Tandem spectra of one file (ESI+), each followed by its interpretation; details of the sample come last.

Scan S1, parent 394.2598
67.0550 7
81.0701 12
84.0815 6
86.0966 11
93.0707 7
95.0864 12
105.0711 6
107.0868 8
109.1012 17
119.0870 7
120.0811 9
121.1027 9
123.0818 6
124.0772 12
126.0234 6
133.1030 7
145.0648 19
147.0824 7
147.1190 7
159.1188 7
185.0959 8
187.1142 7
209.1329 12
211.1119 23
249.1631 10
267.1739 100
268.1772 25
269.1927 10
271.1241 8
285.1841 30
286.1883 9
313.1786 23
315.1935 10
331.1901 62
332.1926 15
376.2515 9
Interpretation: Composition C22H36NO5+; not identified further. Class: Prenol lipids. (p = 0.99). RT 3.5 min.

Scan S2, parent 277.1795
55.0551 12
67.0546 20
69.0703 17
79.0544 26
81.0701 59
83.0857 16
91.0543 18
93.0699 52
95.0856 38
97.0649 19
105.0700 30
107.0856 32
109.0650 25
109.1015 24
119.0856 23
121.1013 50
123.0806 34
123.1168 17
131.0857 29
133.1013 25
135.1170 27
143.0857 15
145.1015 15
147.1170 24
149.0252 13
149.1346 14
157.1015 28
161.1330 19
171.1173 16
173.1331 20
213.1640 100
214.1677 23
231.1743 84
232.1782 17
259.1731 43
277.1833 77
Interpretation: No confident match or formula. RT 3.6 min.

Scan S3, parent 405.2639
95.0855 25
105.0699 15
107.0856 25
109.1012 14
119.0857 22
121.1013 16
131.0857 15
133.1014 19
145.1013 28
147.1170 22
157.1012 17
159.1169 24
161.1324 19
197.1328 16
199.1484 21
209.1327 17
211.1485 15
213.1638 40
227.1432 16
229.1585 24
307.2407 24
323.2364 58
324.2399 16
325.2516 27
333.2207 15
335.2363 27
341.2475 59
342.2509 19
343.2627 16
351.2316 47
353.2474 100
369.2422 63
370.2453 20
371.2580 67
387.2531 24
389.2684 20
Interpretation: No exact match. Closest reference: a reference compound, COC(=O)CCC(C)C1CCC2C3C(O)CC4CC(O)CCC4(C)C3CC(=O)C12C ([M+H]+ 421.2949), shifted by -16.0313 (-CH4). So [M+H]+ of C24H36O5. The formula is firmer than the structure. RT 3.6 min.

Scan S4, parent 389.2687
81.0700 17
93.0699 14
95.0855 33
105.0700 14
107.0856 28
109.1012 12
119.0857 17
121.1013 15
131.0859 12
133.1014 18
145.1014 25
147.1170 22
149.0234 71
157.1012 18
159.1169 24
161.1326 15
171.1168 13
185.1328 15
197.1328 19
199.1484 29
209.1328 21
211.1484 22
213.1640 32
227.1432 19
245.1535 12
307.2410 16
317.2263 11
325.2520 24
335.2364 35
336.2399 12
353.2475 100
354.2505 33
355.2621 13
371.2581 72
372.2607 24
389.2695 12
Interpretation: Fragment formulas: 371.2581 C24H35O3+, 353.2475 C24H33O2+, 335.2364 C24H31O+, 149.0234 C8H5O3+. Composition C24H37O4+; not identified further. Class: Steroids and steroid derivatives. Possibly formed in the source. (p = 1.00). RT 3.6 min.

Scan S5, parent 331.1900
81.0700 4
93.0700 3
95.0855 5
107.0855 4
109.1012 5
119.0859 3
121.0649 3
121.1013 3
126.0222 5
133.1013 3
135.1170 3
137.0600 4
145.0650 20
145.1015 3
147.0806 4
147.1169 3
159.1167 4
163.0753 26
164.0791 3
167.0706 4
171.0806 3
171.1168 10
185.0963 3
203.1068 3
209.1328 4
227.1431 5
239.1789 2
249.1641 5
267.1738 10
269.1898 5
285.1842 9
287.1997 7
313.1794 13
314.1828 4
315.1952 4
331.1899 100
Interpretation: Composition C20H27O4+; not identified further. (p = 0.99). RT 3.7 min.

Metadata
Source: Mus musculus
Instrument: Q-Exactive
Preparation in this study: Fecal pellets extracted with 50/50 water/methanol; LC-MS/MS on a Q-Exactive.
Dose: 8 weeks
Genotype: LDLR knockout
Time: collection 11
Latitude and longitude as deposited: 32.84 N, 117.26 W
Treatment: room air control
Medium: high-fat diet
Setting: On counter
Extract: 50/50 water/methanol
Material: feces
Cage: 4
Data set: Mouse Fecal Metabolites
Repository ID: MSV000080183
